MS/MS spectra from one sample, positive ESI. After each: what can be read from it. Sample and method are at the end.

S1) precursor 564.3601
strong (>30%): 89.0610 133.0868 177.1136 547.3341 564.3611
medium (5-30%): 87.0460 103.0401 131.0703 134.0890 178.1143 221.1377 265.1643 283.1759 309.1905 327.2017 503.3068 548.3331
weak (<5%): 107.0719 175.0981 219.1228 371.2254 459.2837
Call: Composition C24H54NO13+; not identified further. Class: Organooxygen compounds. Elutes at 154 s.
Annotated peaks: 564.3611 C24H54NO13+ precursor; 547.3341 C24H51O13+ (loss of NH3); 503.3068 C22H47O12+ (loss of C2H7NO); 327.2017 C14H31O8+; 309.1905 C14H29O7+; 283.1759 C12H27O7+; 265.1643 C12H25O6+; 221.1377 C10H21O5+; 219.1228 C10H19O5+; 177.1136 C11H15NO+•; 133.0868 C6H13O3+; 131.0703 C6H11O3+

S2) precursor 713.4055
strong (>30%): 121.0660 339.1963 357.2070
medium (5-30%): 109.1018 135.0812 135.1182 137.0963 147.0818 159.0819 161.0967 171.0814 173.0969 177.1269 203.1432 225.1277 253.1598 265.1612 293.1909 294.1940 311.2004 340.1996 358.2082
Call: Composition C44H57O8+; not identified further. Class: Steroids and steroid derivatives. Elutes at 187 s.
Annotated peaks: 357.2070 C22H29O4+; 339.1963 C22H27O3+; 311.2004 C21H27O2+; 293.1909 C21H25O+; 253.1598 C18H21O+; 225.1277 C16H17O+; 203.1432 C14H19O+; 177.1269 C12H17O+; 173.0969 C12H13O+; 171.0814 C12H11O+; 161.0967 C11H13O+; 137.0963 C9H13O+; 135.0812 C9H11O+; 109.1018 C8H13+

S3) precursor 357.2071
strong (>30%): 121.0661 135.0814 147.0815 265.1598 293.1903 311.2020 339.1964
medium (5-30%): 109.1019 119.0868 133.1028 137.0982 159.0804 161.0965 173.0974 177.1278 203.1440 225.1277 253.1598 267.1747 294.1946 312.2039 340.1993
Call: Ion C22H29O4+, likely [M+H]+ of C22H28O4; structure open. Class: Steroids and steroid derivatives. Elutes at 188 s.
Annotated peaks: 339.1964 C22H27O3+ (loss of H2O); 311.2020 C21H27O2+ (loss of CH2O2); 293.1903 C21H25O+ (loss of CH2O2 + H2O); 267.1747 C19H23O+ (loss of C3H6O3); 265.1598 C19H21O+ (loss of C3H8O3); 253.1598 C18H21O+; 225.1277 C16H17O+; 203.1440 C14H19O+; 177.1278 C12H17O+; 161.0965 C11H13O+; 159.0804 C11H11O+; 135.0814 C9H11O+; 109.1019 C8H13+
Possible structures for C22H28O4 [M+H]+ (probability): 8% CC(C(=O)O)C1CCC2C3CCC4=CC(=O)C=CC4(C)C3C(=O)CC12C; 5% CC1CC2C3CCC4=CC(=O)C=CC4(C)C3CCC2(C)C1C(=O)C(=O)O; 5% CC(C(=O)O)C1CCC2C3CCC4=CC(=O)C=CC4(C)C3CC(=O)C12C (in silico); 4% CC1CC2C3CCC4=CC(=O)C=CC4(C)C34OC4CC2(C)C1C(=O)CO; 78% none of these

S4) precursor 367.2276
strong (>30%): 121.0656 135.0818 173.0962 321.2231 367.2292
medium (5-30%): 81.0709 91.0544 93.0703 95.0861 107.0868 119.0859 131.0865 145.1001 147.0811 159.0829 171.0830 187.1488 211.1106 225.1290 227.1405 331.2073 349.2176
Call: Composition C24H31O3+; not identified further. Class: Steroids and steroid derivatives. Elutes at 205 s.
Annotated peaks: 367.2292 C24H31O3+ precursor; 349.2176 C24H29O2+ (loss of H2O); 331.2073 C24H27O+ (loss of 2 H2O); 321.2231 C23H29O+ (loss of CH2O2); 211.1106 C15H15O+; 187.1488 C14H19+; 173.0962 C12H13O+; 147.0811 C10H11O+; 145.1001 C11H13+; 121.0656 C8H9O+; 119.0859 C9H11+; 95.0861 C7H11+; 93.0703 C7H9+; 91.0544 C7H7+; 81.0709 C6H9+

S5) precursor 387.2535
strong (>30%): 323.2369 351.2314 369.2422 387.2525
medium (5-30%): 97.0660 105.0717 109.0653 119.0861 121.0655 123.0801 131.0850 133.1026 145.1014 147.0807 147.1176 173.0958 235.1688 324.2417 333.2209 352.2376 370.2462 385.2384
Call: Composition C24H35O4+; not identified further. Class: Steroids and steroid derivatives. Elutes at 210 s.
Annotated peaks: 387.2525 C24H35O4+ precursor; 369.2422 C24H33O3+ (loss of H2O); 351.2314 C24H31O2+ (loss of 2 H2O); 333.2209 C24H29O+ (loss of 3 H2O); 323.2369 C23H31O+ (loss of CH2O2 + H2O); 235.1688 C15H23O2+; 173.0958 C12H13O+; 147.1176 C11H15+; 147.0807 C10H11O+; 145.1014 C11H13+; 131.0850 C10H11+; 123.0801 C8H11O+; 121.0655 C8H9O+; 119.0861 C9H11+; 109.0653 C7H9O+

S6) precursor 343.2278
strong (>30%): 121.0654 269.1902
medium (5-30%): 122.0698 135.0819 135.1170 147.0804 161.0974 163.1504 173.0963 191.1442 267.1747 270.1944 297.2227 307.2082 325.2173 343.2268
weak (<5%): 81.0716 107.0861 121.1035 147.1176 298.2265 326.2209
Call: Composition C22H31O3+; not identified further. Class: Steroids and steroid derivatives. Elutes at 226 s.
Annotated peaks: 343.2268 C22H31O3+ precursor; 325.2173 C22H29O2+ (loss of H2O); 297.2227 C21H29O+ (loss of CH2O2); 269.1902 C19H25O+ (loss of C3H6O2); 267.1747 C19H23O+ (loss of C3H8O2); 173.0963 C12H13O+; 147.1176 C11H15+; 147.0804 C10H11O+; 135.1170 C10H15+; 121.0654 C8H9O+; 107.0861 C8H11+

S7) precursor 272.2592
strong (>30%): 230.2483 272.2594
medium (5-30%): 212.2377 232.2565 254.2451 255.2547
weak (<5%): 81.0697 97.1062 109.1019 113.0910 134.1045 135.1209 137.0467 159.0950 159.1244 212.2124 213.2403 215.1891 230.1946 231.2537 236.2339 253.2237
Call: Ion C16H34NO2+, likely [M+H]+ of C16H33NO2; structure open. Elutes at 283 s.
Annotated peaks: 272.2594 C16H34NO2+ precursor; 230.2483 C14H32NO+ (loss of C2H2O); 212.2377 C14H30N+ (loss of C2H4O2)
Possible structures for C16H33NO2 [M+H]+ (probability): 7% CC(=O)NCCCCCCCCCCCCCCO (in silico); 5% CCCCCCCCCCCCC(CO)NC(C)=O (in silico); 88% none of these

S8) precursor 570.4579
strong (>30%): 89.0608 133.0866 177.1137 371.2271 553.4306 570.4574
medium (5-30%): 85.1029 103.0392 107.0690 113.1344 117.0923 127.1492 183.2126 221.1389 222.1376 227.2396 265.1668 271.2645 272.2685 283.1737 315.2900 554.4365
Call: Composition C29H64NO9+; not identified further. Class: Organooxygen compounds. Elutes at 328 s.
Annotated peaks: 570.4574 C29H64NO9+ precursor; 553.4306 C29H61O9+ (loss of NH3); 371.2271 C16H35O9+; 283.1737 C12H27O7+; 271.2645 C17H35O2+; 221.1389 C10H21O5+; 177.1137 C11H15NO+•; 133.0866 C6H13O3+; 103.0392 C4H7O3+

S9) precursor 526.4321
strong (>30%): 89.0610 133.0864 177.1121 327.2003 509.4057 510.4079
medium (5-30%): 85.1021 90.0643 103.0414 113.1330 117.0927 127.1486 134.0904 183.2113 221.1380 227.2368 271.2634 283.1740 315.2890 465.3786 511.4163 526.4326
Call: Ion C27H60NO8+, likely [M+NH4]+ of C27H56O8; structure open. Class: Organooxygen compounds. Elutes at 331 s.
Annotated peaks: 526.4326 C27H60NO8+ precursor; 509.4057 C27H57O8+ (loss of NH3); 465.3786 C25H53O7+ (loss of C2H7NO); 327.2003 C14H31O8+; 283.1740 C12H27O7+; 271.2634 C17H35O2+; 227.2368 C15H31O+; 183.2113 C13H27+; 127.1486 C9H19+; 113.1330 C8H17+; 85.1021 C6H13+
Possible structures for C27H56O8 [M+NH4]+ (probability): 23% CCCCCCCCCCCCCOCCOCCOCCOCCOCCOCCOCCO; 15% CC(C)CCCCCCCCCCOCCOCCOCCOCCOCCOCCOCCO; 62% none of these

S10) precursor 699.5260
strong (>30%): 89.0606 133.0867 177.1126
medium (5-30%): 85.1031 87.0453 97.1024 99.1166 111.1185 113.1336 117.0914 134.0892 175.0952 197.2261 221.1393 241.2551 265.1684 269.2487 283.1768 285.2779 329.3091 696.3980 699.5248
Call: Ion C36H75O12+, likely [M+H]+ of C36H74O12; structure open. Class: Organooxygen compounds. Elutes at 344 s.
Annotated peaks: 699.5248 C36H75O12+ precursor; 285.2779 C18H37O2+; 269.2487 C17H33O2+; 221.1393 C10H21O5+; 197.2261 C14H29+; 177.1126 C8H17O4+; 133.0867 C6H13O3+; 117.0914 C6H13O2+; 99.1166 C7H15+; 89.0606 C4H9O2+
Possible structures for C36H74O12 [M+H]+ (probability): 47% CCCCCCCCCCCCCCOCCOCCOCCOCCOCCOCCOCCOCCOCCOCCOCCO; 53% none of these

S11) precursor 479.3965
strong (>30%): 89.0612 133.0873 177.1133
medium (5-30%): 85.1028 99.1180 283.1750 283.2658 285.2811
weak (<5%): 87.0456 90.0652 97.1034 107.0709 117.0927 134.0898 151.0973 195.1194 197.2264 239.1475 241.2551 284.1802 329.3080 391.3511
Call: Unknown. Elutes at 354 s.

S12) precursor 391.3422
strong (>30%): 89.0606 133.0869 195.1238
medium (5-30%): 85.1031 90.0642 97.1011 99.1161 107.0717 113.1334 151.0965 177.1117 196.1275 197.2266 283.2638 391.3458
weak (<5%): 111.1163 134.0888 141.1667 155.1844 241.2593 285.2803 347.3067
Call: Ion C22H47O5+, likely [M+H]+ of C22H46O5; structure open. Class: Organooxygen compounds. Elutes at 362 s.
Annotated peaks: 391.3458 C22H47O5+ precursor; 197.2266 C14H29+; 195.1238 C8H19O5+; 151.0965 C6H15O4+; 113.1334 C8H17+; 111.1163 C8H15+; 99.1161 C7H15+; 97.1011 C7H13+
Possible structures for C22H46O5 [M+H]+ (probability): 48% 2-[2-[2-(2-tetradecoxyethoxy)ethoxy]ethoxy]ethanol, CCCCCCCCCCCCCCOCCOCCOCCOCCO; 52% none of these

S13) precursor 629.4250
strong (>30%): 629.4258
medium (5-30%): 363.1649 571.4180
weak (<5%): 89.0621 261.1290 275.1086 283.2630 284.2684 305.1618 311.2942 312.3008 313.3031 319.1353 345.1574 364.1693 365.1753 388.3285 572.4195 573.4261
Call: Ion C32H62NaO10+, likely [M+Na]+ of C32H62O10; structure open. Class: Carboxylic acids and derivatives. Elutes at 409 s.
Annotated peaks: 629.4258 C32H62NaO10+ precursor; 363.1649 C16H27O9+; 319.1353 C12H24NaO8+; 311.2942 C20H39O2+; 283.2630 C18H35O2+; 275.1086 C10H20NaO7+; 261.1290 C10H22NaO6+
Possible structures for C32H62O10 [M+Na]+ (probability): 51% CCCCCCCCCCCCCCCCCC(=O)OCCOCCOCCOCCOCCOCCOCC(=O)O; 49% none of these

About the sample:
Organism or sample type: Homo sapiens
Acquired on: maXis
Preparation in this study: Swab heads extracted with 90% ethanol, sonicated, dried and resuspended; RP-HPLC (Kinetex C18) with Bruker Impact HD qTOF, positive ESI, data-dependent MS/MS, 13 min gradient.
Method: RP C18 LC-MS/MS positive, maXis qTOF
Material: feces (swab extract)
Extract: 90% ethanol
Project: AMG 500 antibiotics 09222016
